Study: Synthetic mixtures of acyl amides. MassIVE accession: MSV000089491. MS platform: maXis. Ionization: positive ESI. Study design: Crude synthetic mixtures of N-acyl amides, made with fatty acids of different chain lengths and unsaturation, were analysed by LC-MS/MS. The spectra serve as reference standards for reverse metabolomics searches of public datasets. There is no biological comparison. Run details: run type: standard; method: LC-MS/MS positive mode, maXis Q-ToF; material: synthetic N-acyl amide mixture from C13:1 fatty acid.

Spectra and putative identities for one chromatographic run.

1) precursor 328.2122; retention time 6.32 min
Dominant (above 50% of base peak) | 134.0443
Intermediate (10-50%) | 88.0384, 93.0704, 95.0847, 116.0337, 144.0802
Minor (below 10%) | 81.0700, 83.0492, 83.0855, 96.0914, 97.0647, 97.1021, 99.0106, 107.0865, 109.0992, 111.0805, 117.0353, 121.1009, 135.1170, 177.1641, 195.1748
Lipid FA 13:1 amide of aspartic acid (C17H29NO5, [M+H]+), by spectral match. Class: N-acyl amide.
Peak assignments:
- 81.0700 = C6H9+
- 83.0492 = C5H7O+
- 83.0855 = C6H11+
- 88.0384 = C3H6NO2+
- 93.0704 = C7H9+
- 95.0847 = C7H11+
- 97.0647 = C6H9O+
- 111.0805 = C7H11O+
- 116.0337 = C4H6NO3+
- 121.1009 = C9H13+
- 134.0443 = C4H8NO4+
- 135.1170 = C10H15+
- 144.0802 = C10H10N+
- 177.1641 = C13H21+

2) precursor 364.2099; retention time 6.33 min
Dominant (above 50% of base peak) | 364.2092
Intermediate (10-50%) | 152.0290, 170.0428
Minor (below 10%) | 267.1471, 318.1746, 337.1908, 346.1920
Ion formula C18H31NNaO5+; adduct and structure open. This ion alone may not settle the call. (p = 0.98).
Peak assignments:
- 170.0428 = C5H9NNaO4+
- 267.1471 = C14H21NO4+•
- 364.2092 = precursor

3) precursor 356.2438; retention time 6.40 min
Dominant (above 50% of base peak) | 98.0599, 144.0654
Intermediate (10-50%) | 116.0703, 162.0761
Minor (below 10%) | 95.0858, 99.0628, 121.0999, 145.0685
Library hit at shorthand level: FA 13:1 amide of aminoadipate | C19H33NO5 | [M+H]+. Belongs to N-acyl amide.
Peak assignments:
- 95.0858 = C7H11+
- 98.0599 = C5H8NO+
- 116.0703 = C5H10NO2+
- 121.0999 = C9H13+
- 144.0654 = C6H10NO3+
- 162.0761 = C6H12NO4+

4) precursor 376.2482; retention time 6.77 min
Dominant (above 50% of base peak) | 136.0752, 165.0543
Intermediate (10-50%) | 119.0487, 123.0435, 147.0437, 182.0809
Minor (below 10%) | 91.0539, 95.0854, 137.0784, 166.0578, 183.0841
Ion formula C22H34NO4+; adduct and structure open. Class: Carboxylic acids and derivatives. (p = 0.99).
Peak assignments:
- 91.0539 = C7H7+
- 95.0854 = C7H11+
- 119.0487 = C8H7O+
- 123.0435 = C7H7O2+
- 136.0752 = C8H10NO+
- 147.0437 = C9H7O2+
- 165.0543 = C9H9O3+
- 182.0809 = C9H12NO3+

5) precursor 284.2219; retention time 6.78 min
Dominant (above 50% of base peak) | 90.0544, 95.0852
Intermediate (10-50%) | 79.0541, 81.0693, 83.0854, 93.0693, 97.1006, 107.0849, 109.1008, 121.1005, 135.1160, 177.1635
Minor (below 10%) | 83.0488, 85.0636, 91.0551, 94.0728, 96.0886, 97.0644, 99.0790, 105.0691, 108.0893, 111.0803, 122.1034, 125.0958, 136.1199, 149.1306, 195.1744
Ion formula C16H30NO3+; adduct and structure open. Class: Carboxylic acids and derivatives. (p = 0.99).
Peak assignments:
- 79.0541 = C6H7+
- 81.0693 = C6H9+
- 83.0854 = C6H11+
- 90.0544 = C3H8NO2+
- 93.0693 = C7H9+
- 95.0852 = C7H11+
- 97.0644 = C6H9O+
- 97.1006 = C7H13+
- 107.0849 = C8H11+
- 109.1008 = C8H13+
- 111.0803 = C7H11O+
- 121.1005 = C9H13+
- 135.1160 = C10H15+
- 177.1635 = C13H21+
- 195.1744 = C13H23O+ (loss of C3H7NO2)

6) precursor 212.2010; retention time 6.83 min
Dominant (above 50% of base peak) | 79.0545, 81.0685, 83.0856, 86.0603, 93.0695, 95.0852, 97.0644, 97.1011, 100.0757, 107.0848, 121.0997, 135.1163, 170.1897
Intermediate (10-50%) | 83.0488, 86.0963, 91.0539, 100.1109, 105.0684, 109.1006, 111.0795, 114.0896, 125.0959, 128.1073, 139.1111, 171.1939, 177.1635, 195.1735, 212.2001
Ion C13H26NO+, likely [M+H]+ of C13H25NO; structure open. (p = 0.92).
Peak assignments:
- 79.0545 = C6H7+
- 83.0488 = C5H7O+
- 83.0856 = C6H11+
- 86.0603 = C4H8NO+
- 86.0963 = C5H12N+
- 91.0539 = C7H7+
- 93.0695 = C7H9+
- 95.0852 = C7H11+
- 97.0644 = C6H9O+
- 97.1011 = C7H13+
- 100.0757 = C5H10NO+
- 100.1109 = C6H14N+
- 107.0848 = C8H11+
- 109.1006 = C8H13+
- 111.0795 = C7H11O+
- 125.0959 = C8H13O+ (loss of C5H13N)
- 128.1073 = C7H14NO+ (loss of C6H12)
- 135.1163 = C10H15+ (loss of C3H11NO)
- 139.1111 = C9H15O+ (loss of C4H11N)
- 170.1897 = C11H24N+ (loss of C2H2O)
- 177.1635 = C13H21+ (loss of H2O + NH3)
- 195.1735 = C13H23O+ (loss of NH3)
- 212.2001 = precursor

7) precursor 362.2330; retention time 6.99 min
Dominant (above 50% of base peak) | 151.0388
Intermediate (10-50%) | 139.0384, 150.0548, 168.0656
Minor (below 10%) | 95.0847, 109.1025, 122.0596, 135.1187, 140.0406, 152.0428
Ion formula C21H32NO4+; adduct and structure open. (p = 0.96).
Peak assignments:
- 95.0847 = C7H11+
- 139.0384 = C7H7O3+
- 150.0548 = C8H8NO2+
- 151.0388 = C8H7O3+
- 168.0656 = C8H10NO3+

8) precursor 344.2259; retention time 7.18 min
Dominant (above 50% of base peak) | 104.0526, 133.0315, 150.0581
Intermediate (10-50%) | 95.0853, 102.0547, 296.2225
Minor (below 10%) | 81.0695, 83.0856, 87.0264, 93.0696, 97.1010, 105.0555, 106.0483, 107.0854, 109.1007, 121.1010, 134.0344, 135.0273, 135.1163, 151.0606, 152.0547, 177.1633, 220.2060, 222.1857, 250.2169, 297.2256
C18H33NO3S, seen as [M+H]+: FA 13:1 amide of methionine. Belongs to N-acyl amide.
Peak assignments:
- 81.0695 = C6H9+
- 83.0856 = C6H11+
- 87.0264 = C4H7S+
- 93.0696 = C7H9+
- 95.0853 = C7H11+
- 97.1010 = C7H13+
- 102.0547 = C4H8NO2+
- 104.0526 = C4H10NS+
- 107.0854 = C8H11+
- 109.1007 = C8H13+
- 121.1010 = C9H13+
- 133.0315 = C5H9O2S+
- 135.1163 = C10H15+
- 150.0581 = C5H12NO2S+
- 177.1633 = C13H21+
- 220.2060 = C15H26N+
- 250.2169 = C16H28NO+ (loss of C2H6O2S)
- 296.2225 = C17H30NO3+ (loss of CH4S)

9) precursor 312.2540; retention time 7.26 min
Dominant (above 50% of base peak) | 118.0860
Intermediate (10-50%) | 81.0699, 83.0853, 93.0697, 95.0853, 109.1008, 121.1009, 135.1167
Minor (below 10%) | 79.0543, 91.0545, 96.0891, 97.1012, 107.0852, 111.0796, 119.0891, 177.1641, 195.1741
Ion formula C18H34NO3+; adduct and structure open. Class: Carboxylic acids and derivatives. (p = 0.99).
Peak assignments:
- 79.0543 = C6H7+
- 81.0699 = C6H9+
- 83.0853 = C6H11+
- 93.0697 = C7H9+
- 95.0853 = C7H11+
- 97.1012 = C7H13+
- 107.0852 = C8H11+
- 109.1008 = C8H13+
- 118.0860 = C5H12NO2+
- 121.1009 = C9H13+
- 135.1167 = C10H15+
- 177.1641 = C13H21+

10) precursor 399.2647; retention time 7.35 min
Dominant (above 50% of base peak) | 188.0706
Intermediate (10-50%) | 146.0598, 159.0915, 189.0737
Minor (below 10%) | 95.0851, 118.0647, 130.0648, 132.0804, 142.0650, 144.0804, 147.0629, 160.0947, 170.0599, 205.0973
Ion formula C24H35N2O3+; adduct and structure open. Class: Carboxylic acids and derivatives. (p = 0.99).
Peak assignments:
- 130.0648 = C9H8N+
- 132.0804 = C9H10N+
- 144.0804 = C10H10N+
- 146.0598 = C9H8NO+
- 159.0915 = C10H11N2+
- 170.0599 = C11H8NO+
- 188.0706 = C11H10NO2+
- 205.0973 = C11H13N2O2+

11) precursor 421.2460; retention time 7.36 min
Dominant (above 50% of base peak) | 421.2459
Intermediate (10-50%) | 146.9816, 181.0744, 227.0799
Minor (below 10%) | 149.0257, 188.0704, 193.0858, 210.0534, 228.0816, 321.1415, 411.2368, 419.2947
Ion C24H34N2NaO3+, likely [M+Na]+ of C24H34N2O3; structure open. Class: Carboxylic acids and derivatives. This ion alone may not settle the call. (p = 0.93).
Peak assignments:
- 188.0704 = C11H10NO2+
- 193.0858 = C11H13O3+
- 210.0534 = C13H8NO2+
- 227.0799 = C13H11N2O2+
- 421.2459 = precursor

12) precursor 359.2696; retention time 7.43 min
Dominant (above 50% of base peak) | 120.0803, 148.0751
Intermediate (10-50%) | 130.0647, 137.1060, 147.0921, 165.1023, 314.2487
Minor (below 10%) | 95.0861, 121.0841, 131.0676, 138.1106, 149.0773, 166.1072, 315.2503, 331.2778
Ion formula C22H35N2O2+; adduct and structure open. (p = 0.96).
Peak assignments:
- 95.0861 = C7H11+
- 120.0803 = C8H10N+
- 130.0647 = C9H8N+
- 137.1060 = C8H13N2+
- 147.0921 = C9H11N2+
- 148.0751 = C9H10NO+
- 165.1023 = C9H13N2O+

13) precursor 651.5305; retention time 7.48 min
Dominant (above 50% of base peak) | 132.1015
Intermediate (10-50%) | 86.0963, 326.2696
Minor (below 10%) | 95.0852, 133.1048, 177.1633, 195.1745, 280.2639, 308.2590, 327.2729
Ion formula C38H71N2O6+; adduct and structure open. Class: Carboxylic acids and derivatives. (p = 0.98).
Peak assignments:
- 86.0963 = C5H12N+
- 132.1015 = C6H14NO2+
- 280.2639 = C18H34NO+
- 308.2590 = C19H34NO2+
- 326.2696 = C19H36NO3+

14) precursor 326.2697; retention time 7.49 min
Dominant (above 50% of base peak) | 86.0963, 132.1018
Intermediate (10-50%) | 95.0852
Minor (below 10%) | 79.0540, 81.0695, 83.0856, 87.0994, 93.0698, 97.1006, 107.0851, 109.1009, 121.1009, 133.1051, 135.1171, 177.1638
Ion formula C19H36NO3+; adduct and structure open. Class: Carboxylic acids and derivatives. May be an in-source fragment. (p = 0.99).
Peak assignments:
- 81.0695 = C6H9+
- 86.0963 = C5H12N+
- 95.0852 = C7H11+
- 109.1009 = C8H13+
- 121.1009 = C9H13+
- 132.1018 = C6H14NO2+
- 135.1171 = C10H15+

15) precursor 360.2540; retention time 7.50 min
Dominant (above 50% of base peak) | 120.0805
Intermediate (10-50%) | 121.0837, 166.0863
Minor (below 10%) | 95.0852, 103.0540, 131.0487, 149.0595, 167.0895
FA 13:1 amide of phenylalanine, C22H33NO3, [M+H]+ (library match). Class: N-acyl amide.
Peak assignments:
- 95.0852 = C7H11+
- 103.0540 = C8H7+
- 120.0805 = C8H10N+
- 131.0487 = C9H7O+
- 149.0595 = C9H9O2+
- 166.0863 = C9H12NO2+

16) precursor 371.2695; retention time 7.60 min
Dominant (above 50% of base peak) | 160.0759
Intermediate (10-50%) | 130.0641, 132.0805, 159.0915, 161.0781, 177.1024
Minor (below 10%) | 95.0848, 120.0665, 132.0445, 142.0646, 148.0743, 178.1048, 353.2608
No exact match. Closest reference: C9:0 Serotonin, CCCCCCCCC(=O)NCCc1c[nH]c2ccc(O)cc12 ([M+H]+ 317.2224), shifted by +54.0470 (+C4H6). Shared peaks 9, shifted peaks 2. That gives C23H34N2O2 ([M+H]+).
Peak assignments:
- 130.0641 = C9H8N+
- 132.0445 = C8H6NO+
- 132.0805 = C9H10N+
- 142.0646 = C10H8N+
- 148.0743 = C9H10NO+
- 159.0915 = C10H11N2+
- 160.0759 = C10H10NO+
- 177.1024 = C10H13N2O+

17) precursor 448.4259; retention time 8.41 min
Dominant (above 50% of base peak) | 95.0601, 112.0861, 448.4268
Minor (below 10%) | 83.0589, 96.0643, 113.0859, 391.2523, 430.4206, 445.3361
Ion C28H54N3O+, likely [M+H]+ of C28H53N3O; structure open. Class: Fatty Acyls. (p = 0.99).
Peak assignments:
- 95.0601 = C5H7N2+
- 112.0861 = C5H10N3+
- 448.4268 = precursor
Ranked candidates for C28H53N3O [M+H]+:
- histamine-C23:0, CCCCCCCCCCCCCCCCCCCCCCC(=O)NCCc1ncc[nH]1, p=10%
- not listed, p=90%

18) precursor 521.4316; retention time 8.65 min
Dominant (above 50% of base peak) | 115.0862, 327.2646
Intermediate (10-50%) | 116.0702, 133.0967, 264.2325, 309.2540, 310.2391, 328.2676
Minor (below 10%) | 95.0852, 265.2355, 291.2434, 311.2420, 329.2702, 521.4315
The ion is best explained as C31H57N2O4+.
Peak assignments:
- 115.0862 = C5H11N2O+
- 116.0702 = C5H10NO2+
- 133.0967 = C5H13N2O2+
- 264.2325 = C17H30NO+
- 291.2434 = C18H31N2O+
- 309.2540 = C18H33N2O2+
- 327.2646 = C18H35N2O3+
- 521.4315 = precursor

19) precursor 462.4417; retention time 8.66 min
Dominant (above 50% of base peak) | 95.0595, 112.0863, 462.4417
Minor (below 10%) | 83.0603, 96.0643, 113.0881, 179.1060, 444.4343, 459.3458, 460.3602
Ion C29H56N3O+, likely [M+H]+ of C29H55N3O; structure open. Class: Fatty Acyls. (p = 0.99).
Peak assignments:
- 83.0603 = C4H7N2+
- 95.0595 = C5H7N2+
- 112.0863 = C5H10N3+
- 462.4417 = precursor
Ranked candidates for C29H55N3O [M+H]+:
- histamine-C24:0, CCCCCCCCCCCCCCCCCCCCCCCC(=O)NCCc1ncc[nH]1, p=17%
- not listed, p=83%

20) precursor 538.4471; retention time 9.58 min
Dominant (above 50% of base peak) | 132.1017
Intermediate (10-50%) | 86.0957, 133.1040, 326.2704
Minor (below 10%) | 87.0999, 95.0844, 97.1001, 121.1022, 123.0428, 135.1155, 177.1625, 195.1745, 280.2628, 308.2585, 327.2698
Ion formula C32H60NO5+; adduct and structure open. Class: Carboxylic acids and derivatives. (p = 0.93).
Peak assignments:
- 86.0957 = C5H12N+
- 132.1017 = C6H14NO2+
- 280.2628 = C18H34NO+

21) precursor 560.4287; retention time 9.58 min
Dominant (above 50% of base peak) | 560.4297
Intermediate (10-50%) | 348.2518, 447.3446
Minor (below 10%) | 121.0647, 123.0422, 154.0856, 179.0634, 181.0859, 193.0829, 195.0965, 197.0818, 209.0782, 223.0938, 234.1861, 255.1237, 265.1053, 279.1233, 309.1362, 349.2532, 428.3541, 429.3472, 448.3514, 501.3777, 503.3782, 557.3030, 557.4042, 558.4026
Ion formula C32H59NNaO5+; adduct and structure open. This ion alone may not settle the call. (p = 0.91).
Peak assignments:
- 121.0647 = C8H9O+
- 123.0422 = C5H8NaO2+
- 154.0856 = C8H12NO2+
- 181.0859 = C10H13O3+
- 193.0829 = C9H14NaO3+
- 209.0782 = C9H14NaO4+
- 223.0938 = C10H16NaO4+
- 348.2518 = C21H34NO3+
- 560.4297 = precursor

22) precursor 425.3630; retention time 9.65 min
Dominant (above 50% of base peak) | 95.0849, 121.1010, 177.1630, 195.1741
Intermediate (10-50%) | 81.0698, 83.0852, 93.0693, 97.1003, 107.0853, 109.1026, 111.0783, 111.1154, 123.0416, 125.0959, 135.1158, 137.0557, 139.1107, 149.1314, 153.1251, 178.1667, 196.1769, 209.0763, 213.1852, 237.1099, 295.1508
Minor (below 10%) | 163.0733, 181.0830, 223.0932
Ion formula C26H49O4+; adduct and structure open. (p = 0.98).
Peak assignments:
- 81.0698 = C6H9+
- 83.0852 = C6H11+
- 93.0693 = C7H9+
- 95.0849 = C7H11+
- 97.1003 = C7H13+
- 107.0853 = C8H11+
- 121.1010 = C9H13+
- 125.0959 = C8H13O+
- 135.1158 = C10H15+
- 139.1107 = C9H15O+
- 149.1314 = C11H17+
- 177.1630 = C13H21+
- 195.1741 = C13H23O+
- 213.1852 = C13H25O2+
